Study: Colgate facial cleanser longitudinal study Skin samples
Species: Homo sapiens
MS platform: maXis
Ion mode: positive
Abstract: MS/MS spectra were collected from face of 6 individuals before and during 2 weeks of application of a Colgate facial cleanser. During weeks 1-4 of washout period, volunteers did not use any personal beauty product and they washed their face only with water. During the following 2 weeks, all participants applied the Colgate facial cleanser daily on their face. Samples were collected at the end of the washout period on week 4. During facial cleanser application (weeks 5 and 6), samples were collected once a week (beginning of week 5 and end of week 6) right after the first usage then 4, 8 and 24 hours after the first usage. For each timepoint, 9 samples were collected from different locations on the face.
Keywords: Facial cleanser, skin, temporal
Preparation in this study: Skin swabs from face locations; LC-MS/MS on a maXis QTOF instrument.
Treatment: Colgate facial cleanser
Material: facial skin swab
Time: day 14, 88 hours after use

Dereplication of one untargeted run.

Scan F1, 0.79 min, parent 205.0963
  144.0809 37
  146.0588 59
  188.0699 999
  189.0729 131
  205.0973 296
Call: Ion formula C11H13N2O2+; adduct and structure open.
Peaks: m/z 205.0973 C11H13N2O2+ precursor | m/z 188.0699 C11H10NO2+ (NH3 lost) | m/z 146.0588 C9H8NO+ (C2H5NO lost)

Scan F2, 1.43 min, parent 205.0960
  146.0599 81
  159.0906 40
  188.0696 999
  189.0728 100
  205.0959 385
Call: Putatively Tryptophan (C11H12N2O2, [M+H]+): NC(Cc1c[nH]c2ccccc12)C(=O)O Ambiguous: O=C(O)CNCc1c[nH]c2ccccc12 fits too.
Peaks: m/z 205.0959 C11H13N2O2+ precursor | m/z 188.0696 C11H10NO2+ (NH3 lost) | m/z 159.0906 C10H11N2+ (CH2O2 lost) | m/z 146.0599 C9H8NO+ (C2H5NO lost)

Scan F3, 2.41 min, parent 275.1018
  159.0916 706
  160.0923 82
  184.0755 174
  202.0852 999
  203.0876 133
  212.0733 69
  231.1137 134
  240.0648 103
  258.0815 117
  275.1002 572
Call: C14H15N2O4+; most likely C14H14N2O4 as [M+H]+. No structure assigned. Class: Harmala alkaloids.
Candidates for C14H14N2O4 [M+H]+, with the chance of each: CC1(C(=O)O)NC(C(=O)O)Cc2c1[nH]c1ccccc21 (23%) | O=C(O)CC1NC(C(=O)O)Cc2c1[nH]c1ccccc21 (in silico) (10%) | other (67%)
Peaks: m/z 275.1002 C14H15N2O4+ precursor | m/z 240.0648 C14H10NO3+ (H2O + NH3 lost) | m/z 231.1137 C13H15N2O2+ (CO2 lost) | m/z 202.0852 C12H12NO2+ (C2H3NO2 lost) | m/z 184.0755 C12H10NO+ (C2H5NO3 lost) | m/z 159.0916 C10H11N2+ (C4H4O4 lost)

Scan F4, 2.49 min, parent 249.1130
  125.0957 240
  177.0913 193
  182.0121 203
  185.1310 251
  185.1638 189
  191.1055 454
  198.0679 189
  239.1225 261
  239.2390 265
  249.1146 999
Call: No annotation.

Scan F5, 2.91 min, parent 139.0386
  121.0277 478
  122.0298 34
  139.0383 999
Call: Ion formula C7H7O3+; adduct and structure open.
Candidates for C7H6O3 [M+H]+, with the chance of each: Salicylic acid, O=C(O)c1ccccc1O (13%) | 6-hydroxy-5-oxocyclohexa-1,3-diene-1-carbaldehyde, O=CC1=CC=CC(=O)C1O (4%) | other (83%)
Peaks: m/z 139.0383 C7H7O3+ precursor | m/z 121.0277 C7H5O2+ (H2O lost)
